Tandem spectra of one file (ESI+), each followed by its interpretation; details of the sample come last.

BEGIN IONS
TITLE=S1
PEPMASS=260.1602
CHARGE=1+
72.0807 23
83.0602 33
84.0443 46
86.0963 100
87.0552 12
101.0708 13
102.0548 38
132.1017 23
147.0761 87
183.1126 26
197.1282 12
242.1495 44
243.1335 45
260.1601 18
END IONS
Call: C11H22N3O4+; most likely C11H21N3O4 as [M+H]+. No structure assigned. Class: Carboxylic acids and derivatives. RT = 0.8 min.
Structure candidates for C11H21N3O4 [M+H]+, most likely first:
  6% Gln-Ile, CCC(C)C(NC(=O)C(N)CCC(N)=O)C(=O)O
  5% Gln-Leu, CC(C)CC(NC(=O)C(N)CCC(N)=O)C(=O)O
  89% other
Assigned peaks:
  m/z 72.0807 C4H10N+
  m/z 83.0602 C4H7N2+
  m/z 84.0443 C4H6NO+
  m/z 86.0963 C5H12N+
  m/z 87.0552 C3H7N2O+
  m/z 101.0708 C4H9N2O+
  m/z 102.0548 C4H8NO2+
  m/z 132.1017 C6H14NO2+
  m/z 147.0761 C5H11N2O3+
  m/z 183.1126 C9H15N2O2+
  m/z 197.1282 C10H17N2O2+
  m/z 242.1495 C11H20N3O3+
  m/z 243.1335 C11H19N2O4+
  m/z 260.1601 C11H22N3O4+ (precursor)

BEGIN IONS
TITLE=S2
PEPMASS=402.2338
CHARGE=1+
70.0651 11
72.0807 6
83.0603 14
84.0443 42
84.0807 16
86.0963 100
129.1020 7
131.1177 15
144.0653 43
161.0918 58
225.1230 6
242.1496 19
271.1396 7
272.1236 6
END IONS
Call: C17H32N5O6+; most likely C17H31N5O6 as [M+H]+. No structure assigned. Class: Polypeptides. RT = 0.9 min.
Assigned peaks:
  m/z 70.0651 C4H8N+
  m/z 72.0807 C4H10N+
  m/z 83.0603 C4H7N2+
  m/z 84.0443 C4H6NO+
  m/z 84.0807 C5H10N+
  m/z 86.0963 C5H12N+
  m/z 129.1020 C6H13N2O+
  m/z 131.1177 C6H15N2O+
  m/z 144.0653 C6H10NO3+
  m/z 161.0918 C6H13N2O3+
  m/z 225.1230 C11H17N2O3+
  m/z 242.1496 C11H20N3O3+
  m/z 271.1396 C11H19N4O4+
  m/z 272.1236 C11H18N3O5+

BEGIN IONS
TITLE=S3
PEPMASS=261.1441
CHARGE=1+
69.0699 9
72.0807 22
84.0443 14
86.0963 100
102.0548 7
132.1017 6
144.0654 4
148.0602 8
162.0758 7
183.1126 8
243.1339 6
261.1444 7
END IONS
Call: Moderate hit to Leu-Glu, N(C(=O)C(N)CC(C)C)C(CCC(=O)O)C(=O)O; C11H20N2O5 as [M+H]+. The formula is firmer than the structure. Compound class: Carboxylic acids and derivatives. RT = 1.0 min.
Assigned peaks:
  m/z 69.0699 C5H9+
  m/z 72.0807 C4H10N+
  m/z 84.0443 C4H6NO+
  m/z 86.0963 C5H12N+
  m/z 102.0548 C4H8NO2+
  m/z 148.0602 C5H10NO4+
  m/z 162.0758 C6H12NO4+
  m/z 243.1339 C11H19N2O4+
  m/z 261.1444 C11H21N2O5+ (precursor)

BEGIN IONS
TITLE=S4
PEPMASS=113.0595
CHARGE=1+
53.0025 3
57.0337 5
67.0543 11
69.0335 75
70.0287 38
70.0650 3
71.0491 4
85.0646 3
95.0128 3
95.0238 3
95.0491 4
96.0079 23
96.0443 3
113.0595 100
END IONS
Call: Ion formula C6H9O2+; adduct and structure open. May be an in-source fragment. RT = 1.0 min.
Assigned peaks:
  m/z 53.0025 C3HO+
  m/z 57.0337 C3H5O+
  m/z 67.0543 C5H7+
  m/z 69.0335 C4H5O+
  m/z 71.0491 C4H7O+
  m/z 95.0491 C6H7O+
  m/z 113.0595 C6H9O2+ (precursor)

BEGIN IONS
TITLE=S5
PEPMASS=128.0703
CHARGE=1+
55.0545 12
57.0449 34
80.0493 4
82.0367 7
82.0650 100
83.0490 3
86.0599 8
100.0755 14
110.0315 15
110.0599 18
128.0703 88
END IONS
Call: Ion formula C6H10NO2+; adduct and structure open. RT = 1.0 min.
Assigned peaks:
  m/z 55.0545 C4H7+
  m/z 80.0493 C5H6N+
  m/z 82.0650 C5H8N+
  m/z 86.0599 C4H8NO+
  m/z 100.0755 C5H10NO+
  m/z 110.0599 C6H8NO+
  m/z 128.0703 C6H10NO2+ (precursor)

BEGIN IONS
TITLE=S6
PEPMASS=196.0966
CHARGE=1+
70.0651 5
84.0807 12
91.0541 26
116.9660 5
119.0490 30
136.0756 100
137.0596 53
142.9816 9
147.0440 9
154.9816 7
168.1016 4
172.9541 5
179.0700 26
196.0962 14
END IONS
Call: Formula C10H13NO3, ion [M+H]+. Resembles Tyrosine methyl ester (COC(=O)C(N)Cc1ccc(O)cc1) but not peak for peak; possibly an isomer. RT = 1.0 min.
Assigned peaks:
  m/z 91.0541 C7H7+
  m/z 119.0490 C8H7O+
  m/z 136.0756 C8H10NO+
  m/z 137.0596 C8H9O2+
  m/z 147.0440 C9H7O2+
  m/z 179.0700 C10H11O3+
  m/z 196.0962 C10H14NO3+ (precursor)

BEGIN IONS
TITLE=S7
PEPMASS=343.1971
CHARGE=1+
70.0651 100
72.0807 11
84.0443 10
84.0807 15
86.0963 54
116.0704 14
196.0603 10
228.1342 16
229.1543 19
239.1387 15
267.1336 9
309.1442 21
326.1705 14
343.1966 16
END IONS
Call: C15H27N4O5+; most likely C15H26N4O5 as [M+H]+. No structure assigned. Class: Carboxylic acids and derivatives. RT = 1.1 min.
Structure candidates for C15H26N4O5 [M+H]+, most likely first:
  12% Asn-Ile-Pro, CCC(C)C(NC(=O)C(N)CC(N)=O)C(=O)N1CCCC1C(=O)O
  5% Asn-Leu-Pro, CC(C)CC(NC(=O)C(N)CC(N)=O)C(=O)N1CCCC1C(=O)O
  83% other
Assigned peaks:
  m/z 70.0651 C4H8N+
  m/z 72.0807 C4H10N+
  m/z 84.0443 C4H6NO+
  m/z 84.0807 C5H10N+
  m/z 86.0963 C5H12N+
  m/z 116.0704 C5H10NO2+
  m/z 196.0603 C9H10NO4+
  m/z 228.1342 C10H18N3O3+
  m/z 229.1543 C11H21N2O3+
  m/z 239.1387 C12H19N2O3+
  m/z 267.1336 C13H19N2O4+
  m/z 326.1705 C15H24N3O5+
  m/z 343.1966 C15H27N4O5+ (precursor)

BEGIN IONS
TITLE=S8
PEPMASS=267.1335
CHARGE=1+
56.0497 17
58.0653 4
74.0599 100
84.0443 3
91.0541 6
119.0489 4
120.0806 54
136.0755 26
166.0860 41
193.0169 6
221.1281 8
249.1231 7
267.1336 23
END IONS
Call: Neutral formula C13H18N2O4 ([M+H]+); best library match H-Thr-Phe-OH, SMILES CC(O)C(N)C(=O)NC(Cc1ccccc1)C(=O)O. RT = 1.1 min.
Assigned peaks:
  m/z 56.0497 C3H6N+
  m/z 58.0653 C3H8N+
  m/z 74.0599 C3H8NO+
  m/z 84.0443 C4H6NO+
  m/z 91.0541 C7H7+ benzyl/tropylium
  m/z 120.0806 C8H10N+ phenylalanine immonium
  m/z 136.0755 C8H10NO+
  m/z 166.0860 C9H12NO2+ (*NC(Cc1ccccc1)C(=O)O)
  m/z 221.1281 C12H17N2O2+
  m/z 249.1231 C13H17N2O3+
  m/z 267.1336 C13H19N2O4+ (precursor)

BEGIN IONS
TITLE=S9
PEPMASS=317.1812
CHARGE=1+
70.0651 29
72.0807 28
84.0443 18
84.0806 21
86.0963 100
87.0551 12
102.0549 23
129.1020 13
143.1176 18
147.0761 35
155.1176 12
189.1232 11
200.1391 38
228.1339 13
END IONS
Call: C13H25N4O5+; most likely C13H24N4O5 as [M+H]+. No structure assigned. RT = 1.1 min.
Structure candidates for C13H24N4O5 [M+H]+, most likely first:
  21% Ile-Asn-Ala, CCC(C)C(N)C(=O)NC(CC(N)=O)C(=O)NC(C)C(=O)O
  4% Leu-Asn-Ala, CC(C)CC(N)C(=O)NC(CC(N)=O)C(=O)NC(C)C(=O)O
  75% other
Assigned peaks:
  m/z 70.0651 C4H8N+
  m/z 72.0807 C4H10N+
  m/z 84.0443 C4H6NO+
  m/z 84.0806 C5H10N+
  m/z 86.0963 C5H12N+
  m/z 87.0551 C3H7N2O+
  m/z 102.0549 C4H8NO2+
  m/z 129.1020 C6H13N2O+
  m/z 143.1176 C7H15N2O+
  m/z 147.0761 C5H11N2O3+
  m/z 155.1176 C8H15N2O+
  m/z 189.1232 C8H17N2O3+
  m/z 200.1391 C9H18N3O2+
  m/z 228.1339 C10H18N3O3+

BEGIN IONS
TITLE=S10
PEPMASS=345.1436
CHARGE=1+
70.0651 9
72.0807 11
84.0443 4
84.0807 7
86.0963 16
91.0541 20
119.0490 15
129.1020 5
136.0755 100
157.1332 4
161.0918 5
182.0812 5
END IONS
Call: Tentative: Tyr-Tyr (C18H20N2O5, [M+H]+), NC(Cc1ccc(O)cc1)C(O)=NC(Cc1ccc(O)cc1)C(=O)O, or a close isomer. RT = 1.2 min.
Assigned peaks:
  m/z 91.0541 C7H7+
  m/z 119.0490 C8H7O+
  m/z 136.0755 C8H10NO+
  m/z 182.0812 C9H12NO3+

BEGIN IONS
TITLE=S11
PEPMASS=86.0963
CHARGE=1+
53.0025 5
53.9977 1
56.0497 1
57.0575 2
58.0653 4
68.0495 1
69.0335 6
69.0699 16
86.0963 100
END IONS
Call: Ion formula C5H12N+; adduct and structure open. May be an in-source fragment. RT = 1.2 min.
Assigned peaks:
  m/z 56.0497 C3H6N+
  m/z 58.0653 C3H8N+
  m/z 69.0699 C5H9+
  m/z 86.0963 C5H12N+ (precursor)

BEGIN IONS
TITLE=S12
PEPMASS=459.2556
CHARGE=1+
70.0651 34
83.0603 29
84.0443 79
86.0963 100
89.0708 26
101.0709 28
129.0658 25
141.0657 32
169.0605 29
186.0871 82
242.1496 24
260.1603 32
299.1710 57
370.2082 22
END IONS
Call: C19H35N6O7+; most likely C19H34N6O7 as [M+H]+. No structure assigned. RT = 1.3 min.
Assigned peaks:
  m/z 70.0651 C4H8N+
  m/z 83.0603 C4H7N2+
  m/z 84.0443 C4H6NO+
  m/z 86.0963 C5H12N+
  m/z 89.0708 C3H9N2O+
  m/z 101.0709 C4H9N2O+
  m/z 129.0658 C5H9N2O2+
  m/z 141.0657 C6H9N2O2+
  m/z 169.0605 C7H9N2O3+
  m/z 186.0871 C7H12N3O3+
  m/z 242.1496 C11H20N3O3+
  m/z 260.1603 C11H22N3O4+
  m/z 299.1710 C13H23N4O4+
  m/z 370.2082 C16H28N5O5+

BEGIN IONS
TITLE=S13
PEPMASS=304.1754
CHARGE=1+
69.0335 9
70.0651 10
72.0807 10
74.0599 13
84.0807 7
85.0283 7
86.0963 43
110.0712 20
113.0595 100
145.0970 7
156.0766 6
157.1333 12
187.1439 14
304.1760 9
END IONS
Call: Ion formula C14H26NO6+; adduct and structure open. RT = 1.3 min.
Assigned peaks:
  m/z 69.0335 C4H5O+
  m/z 85.0283 C4H5O2+
  m/z 113.0595 C6H9O2+
  m/z 304.1760 C14H26NO6+ (precursor)

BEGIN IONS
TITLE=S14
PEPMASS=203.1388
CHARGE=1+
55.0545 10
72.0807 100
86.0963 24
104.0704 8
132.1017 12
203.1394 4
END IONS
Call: C9H19N2O3+; most likely C9H18N2O3 as [M+H]+. No structure assigned. Class: Carboxylic acids and derivatives. RT = 1.3 min.
Assigned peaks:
  m/z 55.0545 C4H7+
  m/z 72.0807 C4H10N+
  m/z 86.0963 C5H12N+
  m/z 104.0704 C4H10NO2+
  m/z 132.1017 C6H14NO2+
  m/z 203.1394 C9H19N2O3+ (precursor)

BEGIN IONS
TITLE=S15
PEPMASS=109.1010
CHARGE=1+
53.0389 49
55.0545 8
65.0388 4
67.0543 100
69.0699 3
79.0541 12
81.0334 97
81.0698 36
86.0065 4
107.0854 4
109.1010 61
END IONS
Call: Ion formula C8H13+; adduct and structure open. RT = 1.5 min.
Assigned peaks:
  m/z 53.0389 C4H5+
  m/z 55.0545 C4H7+
  m/z 65.0388 C5H5+
  m/z 67.0543 C5H7+
  m/z 79.0541 C6H7+
  m/z 81.0698 C6H9+
  m/z 109.1010 C8H13+ (precursor)

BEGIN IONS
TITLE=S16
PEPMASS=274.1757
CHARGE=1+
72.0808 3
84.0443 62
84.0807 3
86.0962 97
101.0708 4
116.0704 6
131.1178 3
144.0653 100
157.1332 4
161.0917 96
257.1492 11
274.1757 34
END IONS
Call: C12H24N3O4+; most likely C12H23N3O4 as [M+H]+. No structure assigned. RT = 1.6 min.
Structure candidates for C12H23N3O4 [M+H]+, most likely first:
  13% COC(=O)C(CCC(N)=O)NC(=O)C(N)CC(C)C (in silico)
  5% CCC(C)C(N)C(=O)NC(CCC(N)=O)C(=O)OC (in silico)
  82% other
Assigned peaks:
  m/z 84.0443 C4H6NO+
  m/z 86.0962 C5H12N+
  m/z 116.0704 C5H10NO2+
  m/z 144.0653 C6H10NO3+
  m/z 161.0917 C6H13N2O3+
  m/z 257.1492 C12H21N2O4+
  m/z 274.1757 C12H24N3O4+ (precursor)

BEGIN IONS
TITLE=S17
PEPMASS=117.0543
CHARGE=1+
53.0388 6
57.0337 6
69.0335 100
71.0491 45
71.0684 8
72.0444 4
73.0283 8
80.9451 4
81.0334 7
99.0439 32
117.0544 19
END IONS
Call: C5H9O3+; most likely C5H8O3 as [M+H]+. No structure assigned. RT = 1.6 min.
Structure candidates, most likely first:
  5% 3,7-dioxabicyclo[4.1.0]heptan-5-ol, OC1COCC2OC12 as [M+H]+
  4% 2,5-Anhydro-xylitol, OCC1OCC(O)C1O as [M+H-H2O]+
  4% 2-(hydroxymethyl)-2,3-dihydrofuran-3-ol, OCC1OC=CC1O as [M+H]+
  3% 2,6-dioxabicyclo[3.2.0]heptan-4-ol, OC1COC2COC12 as [M+H]+
  84% other
Assigned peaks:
  m/z 53.0388 C4H5+
  m/z 57.0337 C3H5O+
  m/z 69.0335 C4H5O+
  m/z 71.0491 C4H7O+
  m/z 73.0283 C3H5O2+
  m/z 81.0334 C5H5O+
  m/z 99.0439 C5H7O2+
  m/z 117.0544 C5H9O3+ (precursor)

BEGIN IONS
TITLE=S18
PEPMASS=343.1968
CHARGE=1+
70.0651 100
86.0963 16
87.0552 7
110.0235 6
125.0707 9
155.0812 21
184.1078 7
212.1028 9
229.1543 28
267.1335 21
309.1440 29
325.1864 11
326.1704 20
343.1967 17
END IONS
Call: C15H27N4O5+; most likely C15H26N4O5 as [M+H]+. No structure assigned. Class: Carboxylic acids and derivatives. RT = 1.7 min.
Structure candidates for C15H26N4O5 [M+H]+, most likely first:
  12% Asn-Ile-Pro, CCC(C)C(NC(=O)C(N)CC(N)=O)C(=O)N1CCCC1C(=O)O
  5% Asn-Leu-Pro, CC(C)CC(NC(=O)C(N)CC(N)=O)C(=O)N1CCCC1C(=O)O
  83% other
Assigned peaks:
  m/z 70.0651 C4H8N+
  m/z 86.0963 C5H12N+
  m/z 87.0552 C3H7N2O+
  m/z 110.0235 C5H4NO2+
  m/z 125.0707 C6H9N2O+
  m/z 155.0812 C7H11N2O2+
  m/z 184.1078 C8H14N3O2+
  m/z 212.1028 C9H14N3O3+
  m/z 229.1543 C11H21N2O3+
  m/z 267.1335 C13H19N2O4+
  m/z 325.1864 C15H25N4O4+
  m/z 326.1704 C15H24N3O5+
  m/z 343.1967 C15H27N4O5+ (precursor)

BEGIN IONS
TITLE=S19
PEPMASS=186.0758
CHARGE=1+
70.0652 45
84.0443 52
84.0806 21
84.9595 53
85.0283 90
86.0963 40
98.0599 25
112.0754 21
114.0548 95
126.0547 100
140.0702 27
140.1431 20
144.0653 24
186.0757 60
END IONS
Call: Ion formula probably C8H12NO4+. RT = 1.8 min.
Assigned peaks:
  m/z 70.0652 C4H8N+
  m/z 84.0443 C4H6NO+
  m/z 84.0806 C5H10N+
  m/z 85.0283 C4H5O2+
  m/z 86.0963 C5H12N+
  m/z 98.0599 C5H8NO+
  m/z 112.0754 C6H10NO+
  m/z 114.0548 C5H8NO2+
  m/z 126.0547 C6H8NO2+
  m/z 140.0702 C7H10NO2+
  m/z 144.0653 C6H10NO3+
  m/z 186.0757 C8H12NO4+ (precursor)

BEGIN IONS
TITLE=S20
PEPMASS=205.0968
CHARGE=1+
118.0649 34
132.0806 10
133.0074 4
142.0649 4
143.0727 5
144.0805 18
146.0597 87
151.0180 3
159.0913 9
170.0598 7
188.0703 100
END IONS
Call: [M+H]+ of Tryptophan (C11H12N2O2); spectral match. OC(=O)C(N)Cc1c[nH]c2ccccc12. Compound class: Organoheterocyclic compounds > Indoles and derivatives. RT = 1.8 min.
Assigned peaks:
  m/z 118.0649 C8H8N+ (*c1c[nH]c2ccccc12)
  m/z 132.0806 C9H10N+ (*Cc1c[nH]c2ccccc12)
  m/z 142.0649 C10H8N+
  m/z 144.0805 C10H10N+
  m/z 146.0597 C9H8NO+
  m/z 159.0913 C10H11N2+ tryptophan immonium
  m/z 170.0598 C11H8NO+
  m/z 188.0703 C11H10NO2+

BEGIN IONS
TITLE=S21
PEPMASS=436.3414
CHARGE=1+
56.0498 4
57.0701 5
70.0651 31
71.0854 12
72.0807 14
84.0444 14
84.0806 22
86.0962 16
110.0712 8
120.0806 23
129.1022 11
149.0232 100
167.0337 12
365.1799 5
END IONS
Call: Ion formula C26H46NO4+; adduct and structure open. Class: Benzene and substituted derivatives. RT = 1.8 min.
Assigned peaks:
  m/z 57.0701 C4H9+
  m/z 71.0854 C5H11+
  m/z 149.0232 C8H5O3+
  m/z 167.0337 C8H7O4+

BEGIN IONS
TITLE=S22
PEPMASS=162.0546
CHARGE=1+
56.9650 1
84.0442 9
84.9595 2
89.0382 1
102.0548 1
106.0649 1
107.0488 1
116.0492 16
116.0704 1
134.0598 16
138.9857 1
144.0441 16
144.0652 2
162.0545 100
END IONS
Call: C9H8NO2+; most likely C9H7NO2 as [M+H]+. No structure assigned. Class: Quinolines and derivatives. RT = 1.9 min.
Structure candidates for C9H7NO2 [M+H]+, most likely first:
  6% Quinoline-4,8-diol, Oc1ccnc2c(O)cccc12
  5% quinoline-2,6-diol, Oc1ccc2nc(O)ccc2c1
  4% 1,5-isoquinolinediol, O=c1[nH]ccc2c(O)cccc12
  4% 4,6-Dihydroxyquinoline, O=c1cc[nH]c2ccc(O)cc12
  81% other
Assigned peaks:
  m/z 89.0382 C7H5+
  m/z 106.0649 C7H8N+
  m/z 107.0488 C7H7O+
  m/z 116.0492 C8H6N+
  m/z 134.0598 C8H8NO+
  m/z 144.0441 C9H6NO+
  m/z 162.0545 C9H8NO2+ (precursor)

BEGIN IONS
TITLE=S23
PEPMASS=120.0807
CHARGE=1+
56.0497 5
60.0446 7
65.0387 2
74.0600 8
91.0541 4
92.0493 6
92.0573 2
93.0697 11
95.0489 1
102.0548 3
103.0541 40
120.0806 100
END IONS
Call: Ion formula C8H10N+; adduct and structure open. May be an in-source fragment. RT = 2.1 min.
Assigned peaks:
  m/z 56.0497 C3H6N+
  m/z 65.0387 C5H5+
  m/z 91.0541 C7H7+
  m/z 92.0493 C6H6N+
  m/z 93.0697 C7H9+
  m/z 103.0541 C8H7+
  m/z 120.0806 C8H10N+ (precursor)

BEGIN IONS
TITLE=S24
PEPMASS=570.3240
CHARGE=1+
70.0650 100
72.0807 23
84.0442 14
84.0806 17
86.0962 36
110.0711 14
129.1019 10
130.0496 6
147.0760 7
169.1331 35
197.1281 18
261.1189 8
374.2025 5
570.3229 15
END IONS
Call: C25H44N7O8+; most likely C25H43N7O8 as [M+H]+. No structure assigned. Class: Polypeptides. RT = 2.1 min.
Structure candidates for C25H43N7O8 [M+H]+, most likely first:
  16% CCC(C)C(NC(=O)C(NC(=O)C1CCCN1)C(C)C)C(=O)NC(CC(N)=O)C(=O)NC(CCC(N)=O)C(=O)O (in silico)
  84% other
Assigned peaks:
  m/z 70.0650 C4H8N+
  m/z 72.0807 C4H10N+
  m/z 84.0442 C4H6NO+
  m/z 84.0806 C5H10N+
  m/z 86.0962 C5H12N+
  m/z 110.0711 C5H8N3+
  m/z 129.1019 C6H13N2O+
  m/z 130.0496 C5H8NO3+
  m/z 147.0760 C5H11N2O3+
  m/z 169.1331 C9H17N2O+
  m/z 197.1281 C10H17N2O2+
  m/z 261.1189 C9H17N4O5+
  m/z 374.2025 C15H28N5O6+
  m/z 570.3229 C25H44N7O8+ (precursor)

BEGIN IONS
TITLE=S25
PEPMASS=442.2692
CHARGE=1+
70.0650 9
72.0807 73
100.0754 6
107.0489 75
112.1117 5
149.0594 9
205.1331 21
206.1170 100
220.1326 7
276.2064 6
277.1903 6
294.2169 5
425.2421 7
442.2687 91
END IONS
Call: C25H36N3O4+; most likely C25H35N3O4 as [M+H]+. No structure assigned. Class: Phenols. RT = 2.3 min.
Structure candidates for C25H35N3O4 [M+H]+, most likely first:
  17% NCCCCN(CCCNC(=O)CCc1ccc(O)cc1)C(=O)CCc1ccc(O)cc1 (in silico)
  3% O=C(CCc1ccc(O)cc1)NCCCCNCCCNC(=O)CCc1ccc(O)cc1 (in silico)
  80% other
Assigned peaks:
  m/z 70.0650 C4H8N+
  m/z 72.0807 C4H10N+
  m/z 100.0754 C5H10NO+
  m/z 107.0489 C7H7O+
  m/z 112.1117 C7H14N+
  m/z 149.0594 C9H9O2+
  m/z 205.1331 C12H17N2O+
  m/z 206.1170 C12H16NO2+
  m/z 220.1326 C13H18NO2+
  m/z 276.2064 C16H26N3O+
  m/z 277.1903 C16H25N2O2+
  m/z 294.2169 C16H28N3O2+
  m/z 425.2421 C25H33N2O4+
  m/z 442.2687 C25H36N3O4+ (precursor)

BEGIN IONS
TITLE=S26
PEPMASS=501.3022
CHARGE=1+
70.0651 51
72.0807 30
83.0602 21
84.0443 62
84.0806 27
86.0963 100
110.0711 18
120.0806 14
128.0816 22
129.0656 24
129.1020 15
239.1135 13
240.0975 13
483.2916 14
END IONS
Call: C22H41N6O7+; most likely C22H40N6O7 as [M+H]+. No structure assigned. Class: Polypeptides. RT = 2.3 min.
Assigned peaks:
  m/z 70.0651 C4H8N+
  m/z 72.0807 C4H10N+
  m/z 83.0602 C4H7N2+
  m/z 84.0443 C4H6NO+
  m/z 84.0806 C5H10N+
  m/z 86.0963 C5H12N+
  m/z 110.0711 C5H8N3+
  m/z 120.0806 C8H10N+
  m/z 128.0816 C5H10N3O+
  m/z 129.0656 C5H9N2O2+
  m/z 129.1020 C6H13N2O+
  m/z 239.1135 C10H15N4O3+
  m/z 240.0975 C10H14N3O4+
  m/z 483.2916 C22H39N6O6+

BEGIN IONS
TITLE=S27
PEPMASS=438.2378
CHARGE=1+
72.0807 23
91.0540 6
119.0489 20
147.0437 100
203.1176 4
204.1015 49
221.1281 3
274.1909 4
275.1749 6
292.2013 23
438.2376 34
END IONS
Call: [M+H]+ of C25H31N3O4. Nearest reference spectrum Dicoumaroyl Spermidine, O=C(C=Cc1ccc(O)cc1)NCCCCNCCCNC(=O)C=Cc1ccc(O)cc1; the fit is partial, so an isomer is as likely. RT = 2.3 min.
Assigned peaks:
  m/z 72.0807 C4H10N+
  m/z 119.0489 C8H7O+
  m/z 147.0437 C9H7O2+
  m/z 203.1176 C12H15N2O+
  m/z 204.1015 C12H14NO2+
  m/z 221.1281 C12H17N2O2+
  m/z 274.1909 C16H24N3O+
  m/z 275.1749 C16H23N2O2+
  m/z 292.2013 C16H26N3O2+
  m/z 438.2376 C25H32N3O4+ (precursor)

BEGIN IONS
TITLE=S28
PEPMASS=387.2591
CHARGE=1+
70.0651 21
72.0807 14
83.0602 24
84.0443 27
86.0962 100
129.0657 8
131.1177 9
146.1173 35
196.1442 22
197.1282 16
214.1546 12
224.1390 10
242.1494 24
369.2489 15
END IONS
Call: C18H35N4O5+; most likely C18H34N4O5 as [M+H]+. No structure assigned. RT = 2.4 min.
Assigned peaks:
  m/z 70.0651 C4H8N+
  m/z 72.0807 C4H10N+
  m/z 83.0602 C4H7N2+
  m/z 84.0443 C4H6NO+
  m/z 86.0962 C5H12N+
  m/z 129.0657 C5H9N2O2+
  m/z 131.1177 C6H15N2O+
  m/z 146.1173 C7H16NO2+
  m/z 196.1442 C10H18N3O+
  m/z 197.1282 C10H17N2O2+
  m/z 214.1546 C10H20N3O2+
  m/z 224.1390 C11H18N3O2+
  m/z 242.1494 C11H20N3O3+
  m/z 369.2489 C18H33N4O4+

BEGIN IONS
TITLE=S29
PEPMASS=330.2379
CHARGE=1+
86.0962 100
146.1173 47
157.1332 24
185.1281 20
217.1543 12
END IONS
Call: C16H32N3O4+; most likely C16H31N3O4 as [M+H]+. No structure assigned. Class: Polypeptides. RT = 2.4 min.
Assigned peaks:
  m/z 86.0962 C5H12N+
  m/z 146.1173 C7H16NO2+
  m/z 157.1332 C8H17N2O+
  m/z 185.1281 C9H17N2O2+
  m/z 217.1543 C10H21N2O3+

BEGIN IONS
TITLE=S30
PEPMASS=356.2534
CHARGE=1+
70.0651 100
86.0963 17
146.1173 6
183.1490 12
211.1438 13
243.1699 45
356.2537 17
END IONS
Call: Level 3: related to the [M+H]+ ion of diprotin A, CCC(C)C(N)C(=O)N1CCCC1C(=O)NC(C(=O)O)C(C)CC, with +CH2 (+14.0157 Da). (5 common, 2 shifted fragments) Likely C18H33N3O4, observed as [M+H]+. Reads as one more CH2 (methylated form or homolog). RT = 2.4 min.
Assigned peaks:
  m/z 70.0651 C4H8N+
  m/z 86.0963 C5H12N+
  m/z 146.1173 C7H16NO2+
  m/z 183.1490 C10H19N2O+
  m/z 211.1438 C11H19N2O2+
  m/z 243.1699 C12H23N2O3+
  m/z 356.2537 C18H34N3O4+ (precursor)

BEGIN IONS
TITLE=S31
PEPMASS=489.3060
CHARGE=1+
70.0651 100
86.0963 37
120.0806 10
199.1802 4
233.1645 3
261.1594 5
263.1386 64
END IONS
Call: Ion formula C26H41N4O5+; adduct and structure open. Class: Polypeptides. RT = 2.4 min.
Assigned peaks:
  m/z 70.0651 C4H8N+
  m/z 86.0963 C5H12N+
  m/z 120.0806 C8H10N+
  m/z 261.1594 C15H21N2O2+
  m/z 263.1386 C14H19N2O3+

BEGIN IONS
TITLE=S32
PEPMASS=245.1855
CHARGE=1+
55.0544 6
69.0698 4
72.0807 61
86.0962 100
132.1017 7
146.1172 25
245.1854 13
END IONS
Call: C12H25N2O3+; most likely C12H24N2O3 as [M+H]+. No structure assigned. Class: Carboxylic acids and derivatives. RT = 2.5 min.
Assigned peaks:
  m/z 55.0544 C4H7+
  m/z 72.0807 C4H10N+
  m/z 86.0962 C5H12N+
  m/z 132.1017 C6H14NO2+
  m/z 146.1172 C7H16NO2+
  m/z 245.1854 C12H25N2O3+ (precursor)

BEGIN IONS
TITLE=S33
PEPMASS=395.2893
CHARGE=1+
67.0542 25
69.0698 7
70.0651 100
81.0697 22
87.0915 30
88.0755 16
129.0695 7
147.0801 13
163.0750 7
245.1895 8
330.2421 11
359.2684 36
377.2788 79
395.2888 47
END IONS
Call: C22H39N2O4+; most likely C22H38N2O4 as [M+H]+. No structure assigned. RT = 2.6 min.
Assigned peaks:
  m/z 67.0542 C5H7+
  m/z 69.0698 C5H9+
  m/z 70.0651 C4H8N+
  m/z 81.0697 C6H9+
  m/z 87.0915 C4H11N2+
  m/z 88.0755 C4H10NO+
  m/z 129.0695 C10H9+
  m/z 147.0801 C10H11O+
  m/z 163.0750 C10H11O2+
  m/z 245.1895 C17H25O+
  m/z 330.2421 C21H32NO2+
  m/z 359.2684 C22H35N2O2+
  m/z 377.2788 C22H37N2O3+
  m/z 395.2888 C22H39N2O4+ (precursor)

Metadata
Source: Mus musculus
Instrument: Q Exactive
Study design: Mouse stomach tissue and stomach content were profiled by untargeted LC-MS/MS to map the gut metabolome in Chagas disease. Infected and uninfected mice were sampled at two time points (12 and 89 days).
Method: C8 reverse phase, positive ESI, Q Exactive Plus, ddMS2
Material: stomach tissue
Project: Mice GIMap Stomach Positive
Repository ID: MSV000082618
